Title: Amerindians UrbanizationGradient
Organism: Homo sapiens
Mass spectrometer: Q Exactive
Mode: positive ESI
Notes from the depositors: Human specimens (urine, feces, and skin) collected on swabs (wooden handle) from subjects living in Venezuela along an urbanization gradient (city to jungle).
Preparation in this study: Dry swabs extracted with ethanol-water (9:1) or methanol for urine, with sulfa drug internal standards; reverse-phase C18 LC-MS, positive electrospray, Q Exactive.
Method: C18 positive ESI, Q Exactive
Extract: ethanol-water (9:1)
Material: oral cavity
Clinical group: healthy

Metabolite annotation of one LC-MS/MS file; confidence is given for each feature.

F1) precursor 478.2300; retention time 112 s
447.3465[8.53] 245.1172[15.52][C15H17O3+] 203.0704[15.48][C12H11O3+] 191.1070[15.64][C12H15O2+] 185.0805[11.93][C9H13O4+]
173.0963[16.04][C12H13O+] 150.0764[9.54][C5H12NO4+] 149.0963[56.30][C10H13O+] 149.0599[38.16][C9H9O2+] 145.0498[9.43][C6H9O4+]
133.0496[66.94][C5H9O4+] 127.0391[9.58][C6H7O3+] 115.0390[83.40][C5H7O3+] 107.0492[100.00][C7H7O+] 97.0284[51.95][C5H5O2+]
87.0442[39.55][C4H7O2+] 85.0286[31.45][C4H5O2+] 69.0339[34.42][C4H5O+]
Interpretation: Composition C21H36NO11+; not identified further. Class: Fatty Acyls.

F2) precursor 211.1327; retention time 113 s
211.1314[4.71][C12H19O3+ (precursor)] 193.1213[2.46] 175.1117[2.86] 169.1224[27.37][C10H17O2+] 153.0910[17.42][C9H13O2+]
151.1118[11.41][C10H15O+] 135.0804[12.68][C9H11O+] 133.1011[6.88] 123.0805[2.74] 111.0805[3.00]
109.1011[2.66] 109.0648[22.38][C7H9O+] 107.0855[2.87] 99.0441[100.00][C5H7O2+] 95.0855[3.58]
95.0492[46.36][C6H7O+] 93.0700[6.31][C7H9+] 71.0495[10.51][C4H7O+]
Interpretation: Composition C12H19O3+; not identified further.

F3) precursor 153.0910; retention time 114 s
153.0911[5.93][C9H13O2+ (precursor)] 135.0805[8.48][C9H11O+] 131.0359[2.91] 125.0961[4.38] 124.0838[3.74]
122.0308[2.01] 111.0805[5.85][C7H11O+] 111.0442[2.81] 109.0648[2.51] 107.0856[10.20][C8H11+]
96.0525[3.76] 95.0492[100.00][C6H7O+] 93.0700[10.30][C7H9+] 91.0543[2.33] 81.0701[3.06]
79.0545[6.67][C6H7+] 67.0546[2.80] 55.0548[2.30]
Interpretation: Composition C9H13O2+; not identified further.

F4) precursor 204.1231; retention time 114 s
188.1002[2.53] 187.0965[82.13][C9H15O4+] 170.0898[2.29] 169.0860[67.63][C9H13O3+] 152.0790[2.83]
151.0755[86.18][C9H11O2+] 141.0910[25.17][C8H13O2+] 139.9822[2.19] 133.0647[2.19] 129.1386[2.69]
125.0600[2.65] 123.0804[100.00] 107.0856[2.25] 105.0699[8.34][C8H9+] 97.0647[3.41]
95.0856[18.59][C7H11+] 81.0700[11.71][C6H9+] 79.0545[6.07][C6H7+]
Interpretation: Composition C9H18NO4+; not identified further.

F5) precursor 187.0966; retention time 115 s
187.0967[7.33][C9H15O4+ (precursor)] 169.0860[17.60][C9H13O3+] 153.0910[4.36] 151.0754[38.13][C9H11O2+] 141.0910[11.72][C8H13O2+]
135.0803[3.73] 124.0839[2.90] 123.0805[100.00] 107.0856[3.70] 105.0699[10.16][C8H9+]
97.0649[3.53] 95.0856[32.69][C7H11+] 93.0700[2.92] 86.0966[3.97] 84.0810[3.86]
81.0701[17.80][C6H9+] 79.0544[10.33][C6H7+] 67.0546[3.07]
Interpretation: Composition C9H15O4+; not identified further.

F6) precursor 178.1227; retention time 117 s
178.1227[100.00][C11H16NO+ (precursor)] 161.0959[1.74] 160.0754[4.46] 151.0754[3.37] 147.0443[2.02]
137.0602[2.90] 135.0804[1.56] 133.1012[6.67] 131.0856[1.40] 121.0647[1.43]
119.0855[3.31][C9H11+] 119.0492[49.88][C8H7O+] 107.0854[1.44] 105.0699[2.50][C8H9+] 95.0856[1.46]
91.0543[13.29][C7H7+] 59.0734[1.54] 58.0656[19.70][C3H8N+]
Interpretation: Composition C11H16NO+; not identified further.
Ranked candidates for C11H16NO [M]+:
(2-formylphenyl)methyl-trimethylazanium, C[N+](C)(C)Cc1ccccc1C=O: 16%
trimethyl(phenacyl)azanium, C[N+](C)(C)CC(=O)c1ccccc1: 9%
(3-formylphenyl)methyl-trimethylazanium, C[N+](C)(C)Cc1cccc(C=O)c1: 6%
other: 69%

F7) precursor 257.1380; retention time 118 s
257.1377[6.24][C13H21O5+ (precursor)] 239.1279[6.45][C13H19O4+] 221.1176[8.02][C13H17O3+] 203.1067[6.16][C13H15O2+] 183.1013[6.17][C10H15O3+]
181.0860[6.27][C10H13O3+] 165.0912[37.79][C10H13O2+] 163.0753[8.65][C10H11O2+] 137.0959[6.12][C9H13O+] 137.0598[100.00][C8H9O2+]
133.0648[65.23][C9H9O+] 123.0439[6.34][C7H7O2+] 111.0806[7.51][C7H11O+] 109.0648[6.59][C7H9O+] 105.0700[16.54][C8H9+]
99.0442[16.11][C5H7O2+] 95.0492[6.32][C6H7O+] 57.0341[7.06][C3H5O+]
Interpretation: Composition C13H21O5+; not identified further.

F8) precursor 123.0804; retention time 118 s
123.0805[20.24] 105.0700[4.14][C8H9+] 95.0856[18.24][C7H11+] 95.0492[5.16][C6H7O+] 93.0699[2.37]
88.0233[55.86] 81.0701[7.19][C6H9+] 79.0544[14.14][C6H7+] 79.0181[100.00][C5H3O+] 70.0129[14.00]
67.0546[10.07][C5H7+] 56.9653[31.69]
Interpretation: C8H11O+; most likely C8H10O as [M+H]+. No structure assigned.

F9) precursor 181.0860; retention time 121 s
181.0858[29.81][C10H13O3+ (precursor)] 171.0651[6.82] 163.0755[100.00][C10H11O2+] 153.0910[8.29][C9H13O2+] 149.0600[20.17][C9H9O2+]
135.0805[36.65][C9H11O+] 123.0805[10.37] 121.1012[13.59] 121.0648[13.42][C8H9O+] 121.0285[11.02][C7H5O2+]
111.0806[6.41][C7H11O+] 107.0856[13.18][C8H11+] 99.0441[7.81][C5H7O2+] 97.0285[8.42][C5H5O2+] 95.0492[16.36][C6H7O+]
93.0700[17.08][C7H9+] 79.0545[7.95][C6H7+] 56.9653[9.69]
Interpretation: Composition C10H13O3+; not identified further.

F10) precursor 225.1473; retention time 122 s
207.1380[76.73][C13H19O2+] 207.1021[32.64] 189.1275[32.85][C13H17O+] 165.1276[39.22][C11H17O+] 161.1327[43.29][C12H17+]
149.0963[81.22][C10H13O+] 143.1068[33.52][C8H15O2+] 139.0754[70.63][C8H11O2+] 125.0961[32.32] 123.0805[100.00]
121.1012[62.81] 119.0856[63.46][C9H11+] 109.0649[49.09][C7H9O+] 107.0856[48.23][C8H11+] 99.0442[93.42][C5H7O2+]
95.0856[41.63][C7H11+] 95.0492[54.63][C6H7O+] 71.0495[34.86][C4H7O+]
Interpretation: C13H21O3+; most likely C13H20O3 as [M+H]+. No structure assigned.

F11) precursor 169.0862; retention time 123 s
169.0864[4.50][C9H13O3+ (precursor)] 151.0754[20.08][C9H11O2+] 141.0909[3.74][C8H13O2+] 141.0545[13.56] 125.0596[3.60][C7H9O2+]
124.0837[3.48] 123.0804[100.00] 111.0804[8.47][C7H11O+] 109.0648[5.19][C7H9O+] 109.0284[4.62][C6H5O2+]
105.0699[17.04][C8H9+] 97.0648[2.90][C6H9O+] 95.0855[76.66][C7H11+] 93.0699[2.61][C7H9+] 81.0700[23.74][C6H9+]
79.0544[21.39][C6H7+] 67.0546[7.23][C5H7+] 57.0340[2.80][C3H5O+]
Interpretation: Level 3: related to the [M+H]+ ion of Terrein, CCCC1CC(=O)C(=O)C1=O, with +CH2 (+14.0157 Da). (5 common, 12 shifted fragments) Likely C9H12O3, observed as [M+H]+. Most simply one more CH2 (methylated form or homolog), position undetermined. Treat the relationship as a lead only.

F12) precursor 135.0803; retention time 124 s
135.0805[100.00][C9H11O+ (precursor)] 123.0386[3.51] 117.0700[10.78][C9H9+] 115.0546[2.42] 114.0331[1.93]
109.0649[2.84][C7H9O+] 107.0856[30.69][C8H11+] 107.0493[2.85][C7H7O+] 105.0701[5.60][C8H9+] 95.0491[2.54][C6H7O+]
93.0700[19.49][C7H9+] 91.0543[16.32][C7H7+] 80.0577[2.36] 79.0545[53.81][C6H7+] 73.0652[5.79]
67.0546[3.00][C5H7+] 56.9653[7.96] 55.0184[18.47][C3H3O+]
Interpretation: Composition C9H11O+; not identified further.

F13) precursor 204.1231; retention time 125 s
188.1001[2.50] 187.0966[73.78][C9H15O4+] 169.0861[31.98][C9H13O3+] 151.0755[28.59][C9H11O2+] 141.0910[38.55][C8H13O2+]
124.0839[2.88] 123.0805[100.00] 105.0699[6.10][C8H9+] 101.0235[2.44] 95.0856[18.20][C7H11+]
81.0701[17.93][C6H9+] 79.0545[7.20][C6H7+]
Interpretation: Composition C9H18NO4+; not identified further.

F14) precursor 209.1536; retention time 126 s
209.1530[30.84][C13H21O2+ (precursor)] 173.1327[41.11][C13H17+] 151.1119[84.63][C10H15O+] 151.0757[29.26][C9H11O2+] 149.1326[28.59][C11H17+]
149.0962[53.92][C10H13O+] 133.1012[77.97] 131.0856[55.78][C10H11+] 123.0805[39.84] 121.1012[35.22]
119.0856[69.16][C9H11+] 109.0649[33.34][C7H9O+] 107.0856[46.99][C8H11+] 105.0700[36.73][C8H9+] 99.0805[41.16][C6H11O+]
99.0442[60.99][C5H7O2+] 93.0700[42.77][C7H9+] 71.0495[100.00][C4H7O+]
Interpretation: Composition C13H21O2+; not identified further.

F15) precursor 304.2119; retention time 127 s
269.1380[55.47] 251.1280[61.47] 241.1436[50.05][C13H21O4+] 223.1331[61.57][C13H19O3+] 207.1017[41.75]
205.1226[33.67][C13H17O2+] 189.0909[39.06] 165.0910[29.15][C10H13O2+] 161.0604[29.27][C10H9O2+] 160.0966[32.84][C7H14NO3+]
149.0964[29.71][C10H13O+] 141.0914[31.42][C8H13O2+] 139.0390[60.21][C7H7O3+] 137.0598[100.00][C8H9O2+] 123.0805[30.93]
109.0648[29.83][C7H9O+] 101.0597[38.16][C5H9O2+] 99.0442[54.49][C5H7O2+]
Interpretation: Composition C15H30NO5+; not identified further. Another ion of the same compound would help confirm this.

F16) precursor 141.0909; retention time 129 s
141.0910[12.35][C8H13O2+ (precursor)] 131.9743[3.62] 123.0805[10.62] 113.9637[6.01] 113.0961[4.60][C7H13O+]
99.0805[3.72] 97.0649[54.49][C6H9O+] 96.0889[4.36] 95.0856[100.00][C7H11+] 95.0492[17.82][C6H7O+]
85.0650[4.45][C5H9O+] 85.0286[5.90][C4H5O2+] 81.0701[20.95][C6H9+] 71.0495[3.64] 67.0546[12.23][C5H7+]
57.0704[5.08][C4H9+] 56.9653[5.57] 55.0184[5.08][C3H3O+]
Interpretation: Composition C8H13O2+; not identified further.

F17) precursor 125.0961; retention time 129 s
125.0962[73.00] 120.9809[9.51] 111.0442[44.58] 107.0856[100.00][C8H11+] 105.0700[8.31]
102.9703[18.77] 97.0649[10.35][C6H9O+] 91.0542[8.86][C7H7+] 90.0197[9.78] 84.9599[72.75]
83.0494[67.48][C5H7O+] 81.0701[22.57][C6H9+] 81.0145[12.23] 79.0545[28.59][C6H7+] 69.0339[10.70][C4H5O+]
65.0390[16.24][C5H5+] 57.0340[6.79][C3H5O+] 55.0548[18.80][C4H7+]
Interpretation: Composition C8H13O+; not identified further. Possibly formed in the source.

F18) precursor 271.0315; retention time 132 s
271.0330[9.76][C9H11N4O2S2+ (precursor)] 250.0781[3.50] 235.1330[4.76] 217.1225[2.85] 195.1016[2.96]
193.1223[4.43] 193.0629[4.51] 184.0570[4.89] 157.0152[2.82] 156.0115[100.00][C6H6NO2S+ (*S(=O)(=O)c1ccc(N)cc1)]
153.0909[2.77] 135.0805[3.59] 110.0601[3.54] 108.0444[30.62][C6H6NO+] 107.0492[2.78]
99.0442[4.05][C5H7O2+] 92.0495[12.11][C6H6N+ (*c1ccc(N)cc1)] 68.0499[3.92]
Interpretation: C9H10N4O2S2, seen as [M+H]+; assigned to sulfamethizole, Cc1nnc(NS(=O)(=O)c2ccc(N)cc2)s1. Class: Benzene and substituted derivatives.
Ranked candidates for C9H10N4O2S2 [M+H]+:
sulfamethizole, Cc1nnc(NS(=O)(=O)c2ccc(N)cc2)s1: 93%
other: 7%

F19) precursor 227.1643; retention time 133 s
209.1537[43.65][C13H21O2+] 191.1430[22.00][C13H19O+] 173.1326[21.57][C13H17+] 151.1118[46.63][C10H15O+] 149.1327[11.43][C11H17+]
141.0909[11.58][C8H13O2+] 135.0804[14.37] 133.1012[33.35] 127.1117[26.86][C8H15O+] 123.0805[100.00]
121.1012[12.15] 119.0856[13.28][C9H11+] 109.1012[39.67][C8H13+] 107.0856[12.50][C8H11+] 99.0805[10.95]
99.0441[18.20][C5H7O2+] 85.0649[12.92][C5H9O+] 71.0495[33.59][C4H7O+]
Interpretation: Level 3: related to the [M+H]+ ion of 7-methylidene-10-oxo-4-propan-2-ylundec-5-enoic acid, C=C(C=CC(CCC(=O)O)C(C)C)CCC(C)=O, with -C2H2 (-26.0157 Da). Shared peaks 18, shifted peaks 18. That gives C13H22O3 ([M+H]+). The link is tentative.

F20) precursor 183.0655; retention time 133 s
183.0654[10.77][C9H11O4+ (precursor)] 165.0912[8.14] 155.0703[32.01][C8H11O3+] 151.0695[3.92] 147.0805[3.90]
140.0468[25.17][C7H8O3+•] 137.0961[5.03] 131.9743[6.70] 125.0597[6.12][C7H9O2+] 123.0803[9.09]
123.0441[100.00][C7H7O2+] 119.0855[4.96] 113.9637[14.32] 99.0441[5.44][C5H7O2+] 95.0856[7.93][C7H11+]
95.0492[72.71][C6H7O+] 81.0701[5.26][C6H9+] 67.0546[3.81]
Interpretation: C9H11O4+; most likely C9H10O4 as [M+H]+. No structure assigned.
Ranked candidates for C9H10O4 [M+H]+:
Syringaldehyde, COc1cc(C=O)cc(OC)c1O: 28%
5-hydroxy-2,4-dimethoxybenzaldehyde, COc1cc(OC)c(C=O)cc1O: 3%
4-hydroxy-2,5-dimethoxybenzaldehyde, COc1cc(C=O)c(OC)cc1O: 3%
other: 66%

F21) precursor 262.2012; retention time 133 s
227.1642[22.40][C13H23O3+] 227.1292[10.57] 209.1537[100.00][C13H21O2+] 191.1430[23.24][C13H19O+] 173.1326[14.48][C13H17+]
151.1119[28.27][C10H15O+] 135.0806[8.47][C9H11O+] 133.1013[21.37] 127.1118[32.32][C8H15O+] 127.0754[10.19][C7H11O2+]
123.0805[46.75] 121.1012[9.04] 119.0856[8.44][C9H11+] 109.1013[20.84][C8H13+] 99.0442[11.58][C5H7O2+]
85.0650[12.32][C5H9O+] 81.0701[8.94][C6H9+] 71.0495[19.75][C4H7O+]
Interpretation: C13H28NO4+; most likely C13H24O4 as [M+NH4]+. No structure assigned.

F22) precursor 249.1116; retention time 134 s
249.1120[100.00][C14H17O4+ (precursor)] 231.1220[30.54] 231.1013[7.23][C14H15O3+] 213.1122[61.08] 204.0784[10.11][C12H12O3+•]
189.0911[10.80][C12H13O2+] 187.0755[19.47][C12H11O2+] 175.0966[66.60] 161.0962[7.54][C11H13O+] 159.0806[25.63][C11H11O+]
157.0861[21.95][C8H13O3+] 131.0856[14.79][C10H11+] 129.0909[9.68][C7H13O2+] 129.0700[7.84][C10H9+] 111.0805[40.65][C7H11O+]
83.0857[77.25][C6H11+] 69.0702[10.45][C5H9+] 55.0548[11.54][C4H7+]
Interpretation: Composition C14H17O4+; not identified further.

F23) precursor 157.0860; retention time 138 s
157.0862[3.81][C8H13O3+ (precursor)] 139.0754[5.86][C8H11O2+] 111.0805[13.20][C7H11O+] 97.0649[4.16][C6H9O+] 95.0855[2.28]
93.0700[6.71][C7H9+] 87.0805[4.86][C5H11O+] 84.0889[2.50] 83.0857[100.00][C6H11+] 69.0702[36.01][C5H9+]
67.0546[3.34] 55.0548[53.42][C4H7+] 55.0184[6.79][C3H3O+]
Interpretation: Composition C8H13O3+; not identified further.

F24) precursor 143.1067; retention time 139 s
143.1067[4.11][C8H15O2+ (precursor)] 125.0961[32.50] 107.0855[17.49][C8H11+] 98.1045[4.74] 97.1012[100.00][C7H13+]
88.0232[12.57] 83.0857[61.77][C6H11+] 83.0493[4.88][C5H7O+] 81.0700[15.93][C6H9+] 79.0544[9.42][C6H7+]
79.0181[28.39] 71.0494[4.41][C4H7O+] 70.0129[4.09] 69.0702[14.40][C5H9+] 69.0338[8.43][C4H5O+]
67.0546[8.84][C5H7+] 55.0547[87.45][C4H7+] 55.0184[7.52][C3H3O+]
Interpretation: Composition C8H15O2+; not identified further. Possibly formed in the source.

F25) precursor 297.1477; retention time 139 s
280.1407[5.43] 279.1376[62.01][C19H19O2+] 241.0860[18.02][C15H13O3+] 237.0910[29.13][C16H13O2+] 225.0912[42.53][C15H13O2+]
223.0755[6.20][C15H11O2+] 213.0912[4.63][C14H13O2+] 212.0787[7.70] 211.0755[100.00][C14H11O2+] 199.0753[15.12][C13H11O2+]
162.1040[5.30] 161.0962[10.82][C11H13O+] 133.0649[9.72][C9H9O+] 132.0571[15.30][C9H8O+•] 131.0492[30.79][C9H7O+]
123.0440[6.12][C7H7O2+] 117.0699[5.47][C9H9+] 107.0491[17.15][C7H7O+]
Interpretation: C19H21O3+; most likely C19H20O3 as [M+H]+. No structure assigned.
Ranked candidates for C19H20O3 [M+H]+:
Acerogenin L, O=C1CCCCc2ccc(cc2)Oc2cc(ccc2O)CC1: 6%
Oc1ccc2cc1Oc1ccc(cc1)CCC(O)CCC=C2 (in silico): 4%
other: 90%

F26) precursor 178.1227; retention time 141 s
178.1228[100.00][C11H16NO+ (precursor)] 161.0963[2.29][C11H13O+] 151.1121[1.63] 147.0442[2.05] 133.1012[4.15]
131.0856[1.86] 121.0648[1.57] 120.0523[1.31] 119.0858[2.62][C9H11+] 119.0493[47.17][C8H7O+]
107.0857[1.32] 105.0701[2.32][C8H9+] 95.0492[1.94][C6H7O+] 93.0700[1.66] 91.0543[13.70][C7H7+]
81.0701[1.55] 59.0734[1.92] 58.0656[19.56][C3H8N+]
Interpretation: Composition C11H16NO+; not identified further.
Ranked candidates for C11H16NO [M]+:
(2-formylphenyl)methyl-trimethylazanium, C[N+](C)(C)Cc1ccccc1C=O: 16%
trimethyl(phenacyl)azanium, C[N+](C)(C)CC(=O)c1ccccc1: 9%
(3-formylphenyl)methyl-trimethylazanium, C[N+](C)(C)Cc1cccc(C=O)c1: 6%
other: 69%

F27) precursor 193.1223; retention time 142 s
193.1223[35.57][C12H17O2+ (precursor)] 175.1118[35.89][C12H15O+] 165.1277[25.29][C11H17O+] 161.0598[71.53] 151.1117[17.70][C10H15O+]
147.1170[36.91][C11H15+] 147.0804[17.91][C10H11O+] 135.0804[41.87][C9H11O+] 133.1012[100.00] 133.0649[58.54][C9H9O+]
119.0856[23.14][C9H11+] 107.9599[16.17] 107.0857[23.14][C8H11+] 105.0700[66.99][C8H9+] 99.0441[15.38][C5H7O2+]
95.0856[13.87][C7H11+] 93.0700[32.03][C7H9+] 91.0544[15.05][C7H7+]
Interpretation: Composition C12H17O2+; not identified further.
Ranked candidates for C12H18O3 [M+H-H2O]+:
Jasmonic acid, CCC=CCC1C(=O)CCC1CC(=O)O: 11%
other: 89%

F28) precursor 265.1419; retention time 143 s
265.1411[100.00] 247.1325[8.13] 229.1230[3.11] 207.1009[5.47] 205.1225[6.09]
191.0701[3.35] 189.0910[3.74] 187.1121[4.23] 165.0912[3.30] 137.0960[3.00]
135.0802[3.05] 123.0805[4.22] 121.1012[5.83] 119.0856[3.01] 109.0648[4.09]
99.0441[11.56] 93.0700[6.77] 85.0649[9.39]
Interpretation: No confident match or formula.

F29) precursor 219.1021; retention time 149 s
219.1017[100.00][C13H15O3+ (precursor)] 201.0911[31.76][C13H13O2+] 191.1065[6.79][C12H15O2+] 189.0910[87.94][C12H13O2+] 186.0677[8.96][C12H10O2+•]
175.0753[11.98][C11H11O2+] 174.0677[34.57][C11H10O2+•] 173.1174[48.32] 169.0646[8.69][C12H9O+] 159.0805[28.54][C11H11O+]
157.0650[13.11][C11H9O+] 155.1068[17.30] 141.0699[14.69][C11H9+] 131.0856[21.45][C10H11+] 129.0700[9.79][C10H9+]
109.1012[38.18] 95.0856[6.81][C7H11+] 67.0546[13.93][C5H7+]
Interpretation: Composition C13H15O3+; not identified further.
